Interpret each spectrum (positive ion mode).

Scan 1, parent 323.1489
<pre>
59.0489, 29
149.0233, 999 (C8H5O3+ (C9H18O3 lost))
189.0547, 139 (C11H9O3+ (C6H14O3 lost))
193.0491, 39
207.0651, 299 (C11H11O4+ (C6H12O2 lost))
217.0860, 35
323.1490, 141 (C17H23O6+ precursor)
</pre>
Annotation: Ion formula C17H23O6+; adduct and structure open. Class: Benzene and substituted derivatives. Elutes at 662 s.

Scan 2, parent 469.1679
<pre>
103.0385, 54 (C4H7O3+)
117.0545, 100 (C5H9O3+)
139.0000, 50 (C4H4NaO4+)
139.0730, 28
149.0226, 45 (C8H5O3+)
157.0836, 139 (C6H14NaO3+)
179.0307, 35
182.8433, 24
193.0486, 83 (C10H9O4+)
207.0640, 38
237.0735, 52 (C10H14NaO5+)
255.0841, 999 (C10H16NaO6+)
295.1162, 48
321.0948, 34
353.0849, 624 (C14H18NaO9+ (C6H12O2 lost))
353.1567, 540 (C16H26NaO7+ (C4H4O4 lost))
371.1675, 27
469.1682, 820 (C20H30NaO11+ precursor)
</pre>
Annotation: Ion C20H30NaO11+, likely [M+Na]+ of C20H30O11; structure open. Class: Carboxylic acids and derivatives. Elutes at 664 s.

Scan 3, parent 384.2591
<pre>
59.0490, 88 (C3H7O+)
85.0283, 23
87.0439, 788 (C4H7O2+)
89.0596, 169 (C4H9O2+)
101.0957, 53 (C6H13O+)
103.0752, 999 (C5H11O2+)
107.0699, 61 (C4H11O3+)
119.0704, 86 (C5H11O3+)
129.0547, 333 (C6H9O3+)
163.1333, 25
175.0965, 450 (C8H15O4+)
205.1070, 29
</pre>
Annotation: Ion C17H38NO8+, likely [M+NH4]+ of C17H34O8; structure open. Elutes at 666 s.

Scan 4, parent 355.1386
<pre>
103.0388, 118 (C4H7O3+)
149.0233, 999 (C8H5O3+)
150.0266, 46
167.0339, 134 (C8H7O4+ (C9H16O4 lost))
193.0496, 393 (C10H9O4+ (C7H14O4 lost))
194.0529, 23
217.0859, 38
235.0968, 21
253.1071, 733 (C13H17O5+ (C4H6O3 lost))
254.1105, 63
269.0657, 505 (C12H13O7+ (C5H10O lost))
270.0689, 40
279.1226, 45 (C15H19O5+ (C2H4O3 lost))
</pre>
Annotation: Ion C17H23O8+, likely [M+H]+ of C17H22O8; structure open. Class: Benzene and substituted derivatives. Elutes at 667 s.

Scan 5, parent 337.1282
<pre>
69.0697, 158 (C5H9+)
103.0388, 25
149.0234, 999 (C8H5O3+ (C9H16O4 lost))
150.0267, 69
193.0496, 301 (C10H9O4+ (C7H12O3 lost))
194.0529, 27
217.0860, 533 (C13H13O3+ (C4H8O4 lost))
218.0893, 65
269.0657, 426 (C12H13O7+ (C5H8 lost))
270.0691, 47
337.1284, 58 (C17H21O7+ precursor)
</pre>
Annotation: Ion formula C17H21O7+; adduct and structure open. Class: Benzene and substituted derivatives. Elutes at 668 s.

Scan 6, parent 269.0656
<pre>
103.0387, 91 (C4H7O3+ (C8H6O4 lost))
149.0232, 999 (C8H5O3+ (C4H8O4 lost))
167.0336, 40 (C8H7O4+ (C4H6O3 lost))
193.0494, 309 (C10H9O4+ (C2H4O3 lost))
269.0656, 44 (C12H13O7+ precursor)
</pre>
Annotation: Ion formula C12H13O7+; adduct and structure open. Class: Benzene and substituted derivatives. Elutes at 669 s.

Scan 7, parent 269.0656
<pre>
103.0387, 116 (C4H7O3+ (C8H6O4 lost))
149.0233, 999 (C8H5O3+ (C4H8O4 lost))
167.0340, 51 (C8H7O4+ (C4H6O3 lost))
193.0495, 278 (C10H9O4+ (C2H4O3 lost))
269.0636, 43 (C12H13O7+ precursor)
</pre>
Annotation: Ion formula C12H13O7+; adduct and structure open. Class: Benzene and substituted derivatives. Elutes at 669 s.

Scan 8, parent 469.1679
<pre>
139.0003, 73 (C4H4NaO4+)
149.0234, 34
157.0835, 153 (C6H14NaO3+)
193.0495, 58 (C10H9O4+)
237.0732, 95 (C10H14NaO5+)
255.0840, 999 (C10H16NaO6+)
295.1169, 54 (C15H19O6+ (C5H11NaO5 lost))
353.0847, 511 (C14H18NaO9+ (C6H12O2 lost))
353.1567, 450 (C16H26NaO7+ (C4H4O4 lost))
424.2079, 23
469.1674, 473 (C20H30NaO11+ precursor)
</pre>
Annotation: Ion C20H30NaO11+, likely [M+Na]+ of C20H30O11; structure open. Class: Carboxylic acids and derivatives. Elutes at 672 s.

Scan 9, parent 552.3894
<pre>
98.0963, 85 (C6H12N+)
280.1899, 25
480.3476, 98 (C31H46NO3+ (H8O4 lost))
481.3506, 24
498.3581, 528 (C31H48NO4+ (3 H2O lost))
499.3609, 138
516.3685, 999 (C31H50NO5+ (2 H2O lost))
517.3718, 253
534.3790, 696 (C31H52NO6+ (H2O lost))
535.3826, 167
552.3918, 307 (C31H54NO7+ precursor)
</pre>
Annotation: Ion formula C31H54NO7+; adduct and structure open. Elutes at 675 s.

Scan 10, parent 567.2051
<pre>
129.0521, 33 (C4H10NaO3+)
142.0865, 17
149.0235, 57 (C8H5O3+)
193.0493, 57 (C10H9O4+)
199.0576, 341 (C7H12NaO5+)
227.0520, 34 (C8H12NaO6+)
245.0638, 107 (C8H14NaO7+)
323.1491, 26
343.1358, 45 (C14H24NaO8+)
363.1415, 804 (C17H24NaO7+)
389.1573, 169 (C19H26NaO7+ (C6H10O6 lost))
421.1826, 19
433.1476, 38
461.1398, 33
479.1512, 59 (C21H28NaO11+ (C4H8O2 lost))
481.1295, 64
567.2041, 999 (C25H36NaO13+ precursor)
</pre>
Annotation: Ion C25H36NaO13+, likely [M+Na]+ of C25H36O13; structure open. Elutes at 686 s.

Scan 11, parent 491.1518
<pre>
149.0233, 21
193.0498, 24
255.0846, 35
277.0685, 349 (C12H14NaO6+)
278.0717, 30
375.0689, 999 (C16H16NaO9+ (C6H12O2 lost))
375.1319, 71
376.0722, 102
393.1522, 85 (C18H26NaO8+ (C4H2O3 lost))
491.1526, 437 (C22H28NaO11+ precursor)
</pre>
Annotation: Ion C22H28NaO11+, likely [M+Na]+ of C22H28O11; structure open. Elutes at 689 s.

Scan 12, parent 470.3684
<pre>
57.0333, 64 (C3H5O+)
59.0489, 999 (C3H7O+)
60.0522, 40
87.0437, 68 (C4H7O2+)
115.0750, 71 (C6H11O2+)
117.0909, 744 (C6H13O2+)
118.0942, 66
149.0231, 110
175.1329, 93 (C9H19O3+)
189.0542, 47
193.0494, 240
194.0530, 80
255.0866, 36
281.1000, 81
295.1170, 73
296.1206, 41
297.1221, 44
299.1098, 40
</pre>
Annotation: Ion C23H52NO8+, likely [M+NH4]+ of C23H48O8; structure open. Class: Organooxygen compounds. Elutes at 692 s.
Ranked candidates for C23H48O8 [M+NH4]+: CCOC(C)COC(C)COC(C)COC(C)COC(C)COC(C)COC(C)CO 23% | CCOCC(C)OCC(C)OCC(C)OCC(C)OCC(C)OCC(C)OCC(C)O 16% | something else 61%

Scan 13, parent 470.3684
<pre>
57.0333, 44 (C3H5O+)
59.0489, 999 (C3H7O+)
60.0523, 53
87.0436, 36
99.0803, 52 (C6H11O+)
115.0751, 68 (C6H11O2+)
117.0909, 637 (C6H13O2+)
118.0942, 58
149.0232, 114
175.1335, 81 (C9H19O3+)
189.0547, 85
193.0497, 314
194.0530, 124
255.0848, 47
281.0994, 38
295.1170, 96
296.1223, 66
309.1305, 41
</pre>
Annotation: Ion C23H52NO8+, likely [M+NH4]+ of C23H48O8; structure open. Class: Organooxygen compounds. Elutes at 693 s.
Ranked candidates for C23H48O8 [M+NH4]+: CCOC(C)COC(C)COC(C)COC(C)COC(C)COC(C)COC(C)CO 23% | CCOCC(C)OCC(C)OCC(C)OCC(C)OCC(C)OCC(C)OCC(C)O 16% | something else 61%

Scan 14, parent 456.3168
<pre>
59.0489, 378 (C3H7O+)
85.0643, 28
103.0750, 149 (C5H11O2+)
117.0907, 73 (C6H13O2+)
131.0702, 999 (C6H11O3+)
</pre>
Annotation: Ion C21H46NO9+, likely [M+NH4]+ of C21H42O9; structure open. Class: Organooxygen compounds. Elutes at 700 s.
Ranked candidates for C21H42O9 [M+NH4]+: CC(O)COC(C)COC(C)COC(C)COC(C)COC(C)COC(C)C(=O)O (in silico) 15% | CC(O)COC(C)COC(C)COC(C)COC(C)COC(C)COCCC(=O)O 5% | something else 80%

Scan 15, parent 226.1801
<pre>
81.0696, 252 (C6H9+ (C7H15NO2 lost))
83.0853, 269 (C6H11+ (C7H13NO2 lost))
95.0853, 268 (C7H11+ (C6H13NO2 lost))
97.1009, 233 (C7H13+ (C6H11NO2 lost))
100.0754, 94 (C5H10NO+ (C8H14O lost))
107.0853, 231 (C8H11+ (C5H13NO2 lost))
111.0802, 96 (C7H11O+ (C6H13NO lost))
114.0911, 109 (C6H12NO+ (C7H12O lost))
121.1010, 222 (C9H13+ (C4H11NO2 lost))
124.1119, 116 (C8H14N+ (C5H10O2 lost))
138.1276, 91 (C9H16N+ (C4H8O2 lost))
163.1480, 634 (C12H19+ (CH5NO2 lost))
173.1324, 146 (C13H17+ (2 H2O + NH3 lost))
180.1746, 999 (C12H22N+ (CH2O2 lost))
181.1586, 218 (C12H21O+ (CH3NO lost))
198.1850, 206
208.1691, 104 (C13H22NO+ (H2O lost))
226.1799, 730 (C13H24NO2+ precursor)
</pre>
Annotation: Level 3: related to the [M+H-H2O]+ ion of Brassylic acid, O=C(O)CCCCCCCCCCCC(=O)O, with +HN -O (-0.9840 Da). (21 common, 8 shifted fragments) Ion formula C13H24NO2+. The link is tentative. Elutes at 707 s.

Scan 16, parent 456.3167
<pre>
59.0489, 365 (C3H7O+)
103.0751, 171 (C5H11O2+)
117.0908, 89 (C6H13O2+)
131.0702, 999 (C6H11O3+)
149.0227, 75 (C8H5O3+)
206.0803, 76 (C11H12NO3+)
</pre>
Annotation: Ion C21H46NO9+, likely [M+NH4]+ of C21H42O9; structure open. Class: Organooxygen compounds. Elutes at 708 s.
Ranked candidates for C21H42O9 [M+NH4]+: CC(O)COC(C)COC(C)COC(C)COC(C)COC(C)COC(C)C(=O)O (in silico) 15% | CC(O)COC(C)COC(C)COC(C)COC(C)COC(C)COCCC(=O)O 5% | something else 80%

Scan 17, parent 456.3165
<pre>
59.0489, 341 (C3H7O+)
103.0753, 160 (C5H11O2+)
117.0904, 48 (C6H13O2+)
131.0702, 999 (C6H11O3+)
149.0228, 50 (C8H5O3+)
150.0264, 41
206.0805, 60 (C11H12NO3+)
</pre>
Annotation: Ion C21H46NO9+, likely [M+NH4]+ of C21H42O9; structure open. Class: Organooxygen compounds. Elutes at 709 s.
Ranked candidates for C21H42O9 [M+NH4]+: CC(O)COC(C)COC(C)COC(C)COC(C)COC(C)COC(C)C(=O)O (in silico) 15% | CC(O)COC(C)COC(C)COC(C)COC(C)COC(C)COCCC(=O)O 5% | something else 80%

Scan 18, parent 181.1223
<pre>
81.0697, 7 (C6H9+ (C5H8O2 lost))
93.0696, 12 (C7H9+ (C4H8O2 lost))
95.0853, 30 (C7H11+ (C4H6O2 lost))
107.0854, 49 (C8H11+ (C3H6O2 lost))
109.1010, 7 (C8H13+ (C3H4O2 lost))
119.0854, 7 (C9H11+ (C2H6O2 lost))
121.0649, 5
121.1010, 37 (C9H13+ (C2H4O2 lost))
123.0803, 12 (C8H11O+ (C3H6O lost))
125.0596, 12 (C7H9O2+ (C4H8 lost))
135.1168, 149 (C10H15+ (CH2O2 lost))
137.1324, 9 (C10H17+ (CO2 lost))
139.0752, 32 (C8H11O2+ (C3H6 lost))
145.1011, 27 (C11H13+ (2 H2O lost))
153.1273, 10 (C10H17O+ (CO lost))
163.1117, 144 (C11H15O+ (H2O lost))
181.1222, 999 (C11H17O2+ precursor)
</pre>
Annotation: Putatively Dihydroactinidiolide (C11H16O2, [M+H]+): CC1(C)CCCC2(C)OC(=O)C=C12. Compound class: Organoheterocyclic compounds > Benzofurans. Elutes at 711 s.

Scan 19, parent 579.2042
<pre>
255.0843, 36
347.1097, 29
365.1207, 999 (C16H22NaO8+)
366.1240, 163
463.1211, 784 (C20H24NaO11+ (C6H12O2 lost))
464.1241, 166
465.1285, 26
579.2047, 230 (C26H36NaO13+ precursor)
</pre>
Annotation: Ion C26H36NaO13+, likely [M+Na]+ of C26H36O13; structure open. Elutes at 714 s.

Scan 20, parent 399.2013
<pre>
59.0489, 138 (C3H7O+)
99.0074, 286 (C4H3O3+)
149.0232, 999 (C8H5O3+)
150.0265, 40
157.0494, 206 (C7H9O4+)
167.0337, 45 (C8H7O4+)
189.0545, 175 (C11H9O3+)
207.0650, 973 (C11H11O4+ (C9H20O4 lost))
208.0684, 58
225.0753, 24
247.0967, 40
265.1067, 103 (C14H17O5+ (C6H14O3 lost))
323.1487, 572 (C17H23O6+ (C3H8O2 lost))
324.1521, 57
</pre>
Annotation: Ion C20H31O8+, likely [M+H]+ of C20H30O8; structure open. Class: Benzene and substituted derivatives. Elutes at 717 s.
Ranked candidates for C20H30O8 [M+H]+: bis[2-(2-hydroxypropoxy)propyl] benzene-1,4-dicarboxylate, CC(O)COC(C)COC(=O)c1ccc(C(=O)OCC(C)OCC(C)O)cc1 31% | CC(O)COCC(C)OC(=O)c1ccc(C(=O)OC(C)COCC(C)O)cc1 12% | bis[3-(3-hydroxypropoxy)propyl] benzene-1,4-dicarboxylate, O=C(OCCCOCCCO)c1ccc(C(=O)OCCCOCCCO)cc1 4% | something else 53%

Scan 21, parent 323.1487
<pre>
59.0489, 27
149.0232, 999 (C8H5O3+ (C9H18O3 lost))
163.0389, 87 (C9H7O3+ (C8H16O3 lost))
189.0546, 249 (C11H9O3+ (C6H14O3 lost))
207.0651, 490 (C11H11O4+ (C6H12O2 lost))
323.1484, 157 (C17H23O6+ precursor)
</pre>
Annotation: Ion formula C17H23O6+; adduct and structure open. Class: Benzene and substituted derivatives. May be an in-source fragment. Elutes at 720 s.

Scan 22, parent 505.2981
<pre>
241.0320, 10
273.1673, 9 (C12H26NaO5+)
313.1633, 7
331.2100, 14 (C15H32NaO6+ (C8H14O4 lost))
371.2043, 21 (C17H32NaO7+ (C6H14O3 lost))
389.2514, 22 (C18H38NaO7+ (C5H8O3 lost))
429.2455, 12 (C20H38NaO8+ (C3H8O2 lost))
447.2933, 188 (C21H44NaO8+ (C2H2O2 lost))
448.2966, 45
449.2986, 7
505.2984, 999 (C23H46NaO10+ precursor)
</pre>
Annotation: Ion C23H46NaO10+, likely [M+Na]+ of C23H46O10; structure open. Elutes at 722 s.
Ranked candidates for C23H46O10 [M+Na]+: CC(O)COC(C)COC(C)COC(C)COC(C)COC(C)COC(C)COCC(=O)O (in silico) 12% | CC(CO)OCC(C)OCC(C)OCC(C)OCC(C)OCC(C)OCC(C)OCC(=O)O (in silico) 7% | something else 81%

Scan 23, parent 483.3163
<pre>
59.0489, 550 (C3H7O+)
60.0522, 34
77.0231, 23
77.0594, 37
103.0750, 24
117.0544, 999 (C5H9O3+)
117.0908, 46 (C6H13O2+)
118.0576, 40
131.0700, 49 (C6H11O3+)
135.0644, 23
149.0234, 101 (C8H5O3+)
193.0493, 75 (C10H9O4+)
</pre>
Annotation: Tentative composition C23H47O10+. Elutes at 723 s.
Ranked candidates for C23H46O10 [M+H]+: CC(CO)OCC(C)OCC(C)OCC(C)OCC(C)OCC(C)OCC(C)OCC(=O)O (in silico) 9% | CC(O)COC(C)COC(C)COC(C)COC(C)COC(C)COC(C)COCC(=O)O (in silico) 3% | something else 88%

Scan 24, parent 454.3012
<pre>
59.0489, 388 (C3H7O+)
97.0649, 26
103.0752, 194 (C5H11O2+)
115.0753, 108 (C6H11O2+)
117.0910, 35
131.0702, 999 (C6H11O3+)
</pre>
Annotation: Tentative composition C21H44NO9+. Elutes at 726 s.

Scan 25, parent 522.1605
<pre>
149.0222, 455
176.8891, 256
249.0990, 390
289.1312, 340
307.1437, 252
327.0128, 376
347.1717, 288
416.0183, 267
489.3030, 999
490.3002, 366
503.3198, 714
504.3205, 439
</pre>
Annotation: No annotation. Elutes at 727 s.

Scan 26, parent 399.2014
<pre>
59.0489, 37
149.0233, 999 (C8H5O3+)
150.0266, 31
189.0546, 312 (C11H9O3+)
207.0652, 482 (C11H11O4+ (C9H20O4 lost))
247.0965, 101
265.1068, 41 (C14H17O5+ (C6H14O3 lost))
323.1490, 631 (C17H23O6+ (C3H8O2 lost))
324.1521, 41
</pre>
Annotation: Ion C20H31O8+, likely [M+H]+ of C20H30O8; structure open. Class: Benzene and substituted derivatives. Elutes at 727 s.
Ranked candidates for C20H30O8 [M+H]+: bis[2-(2-hydroxypropoxy)propyl] benzene-1,4-dicarboxylate, CC(O)COC(C)COC(=O)c1ccc(C(=O)OCC(C)OCC(C)O)cc1 21% | CC(O)COCC(C)OC(=O)c1ccc(C(=O)OC(C)COCC(C)O)cc1 8% | bis[3-(3-hydroxypropoxy)propyl] benzene-1,4-dicarboxylate, O=C(OCCCOCCCO)c1ccc(C(=O)OCCCOCCCO)cc1 6% | bis[3-(3-hydroxypropoxy)propyl] benzene-1,3-dicarboxylate, O=C(OCCCOCCCO)c1cccc(C(=O)OCCCOCCCO)c1 5% | something else 60%

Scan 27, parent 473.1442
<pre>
131.0490, 24
133.0281, 28
149.0233, 999 (C8H5O3+)
175.0389, 150 (C10H7O3+)
193.0495, 663 (C10H9O4+)
196.1332, 50
219.0649, 47 (C12H11O4+)
263.0912, 36
341.0655, 629 (C18H13O7+ (C6H12O3 lost))
343.0816, 31
359.0762, 461 (C18H15O8+ (C6H10O2 lost))
385.0918, 870 (C20H17O8+ (C4H8O2 lost))
429.1178, 409 (C22H21O9+ (C2H4O lost))
473.1442, 160 (C24H25O10+ precursor)
</pre>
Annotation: Ion formula C24H25O10+; adduct and structure open. Class: Carboxylic acids and derivatives. Elutes at 728 s.

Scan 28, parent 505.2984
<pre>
273.1671, 8 (C12H26NaO5+)
313.1640, 6
331.2084, 14 (C15H32NaO6+ (C8H14O4 lost))
371.2043, 19 (C17H32NaO7+ (C6H14O3 lost))
389.2519, 23
429.2447, 12 (C20H38NaO8+ (C3H8O2 lost))
447.2935, 189
448.2968, 42
449.2990, 6
505.2986, 999 (C23H46NaO10+ precursor)
</pre>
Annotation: Ion C23H46NaO10+, likely [M+Na]+ of C23H46O10; structure open. Elutes at 730 s.
Ranked candidates for C23H46O10 [M+Na]+: CC(O)COC(C)COC(C)COC(C)COC(C)COC(C)COC(C)COCC(=O)O (in silico) 12% | CC(CO)OCC(C)OCC(C)OCC(C)OCC(C)OCC(C)OCC(C)OCC(=O)O (in silico) 7% | something else 81%

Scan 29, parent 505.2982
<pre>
273.1675, 9 (C12H26NaO5+)
313.1639, 7
331.2089, 14 (C15H32NaO6+ (C8H14O4 lost))
371.2046, 21 (C17H32NaO7+ (C6H14O3 lost))
389.2522, 24 (C20H37O7+ (C3H9NaO3 lost))
429.2455, 12 (C20H38NaO8+ (C3H8O2 lost))
447.2937, 198
448.2971, 46
449.2985, 7
505.2989, 999 (C23H46NaO10+ precursor)
</pre>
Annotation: Ion C23H46NaO10+, likely [M+Na]+ of C23H46O10; structure open. Elutes at 731 s.
Ranked candidates for C23H46O10 [M+Na]+: CC(O)COC(C)COC(C)COC(C)COC(C)COC(C)COC(C)COCC(=O)O (in silico) 12% | CC(CO)OCC(C)OCC(C)OCC(C)OCC(C)OCC(C)OCC(C)OCC(=O)O (in silico) 7% | something else 81%

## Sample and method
Source given for the study: environmental samples
Acquired on: Q Exactive
Preparation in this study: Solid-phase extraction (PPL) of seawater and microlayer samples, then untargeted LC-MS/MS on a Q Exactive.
Sample: extract: solid-phase extraction (PPL); setting: seaspray mesocosm; material: filter
Project: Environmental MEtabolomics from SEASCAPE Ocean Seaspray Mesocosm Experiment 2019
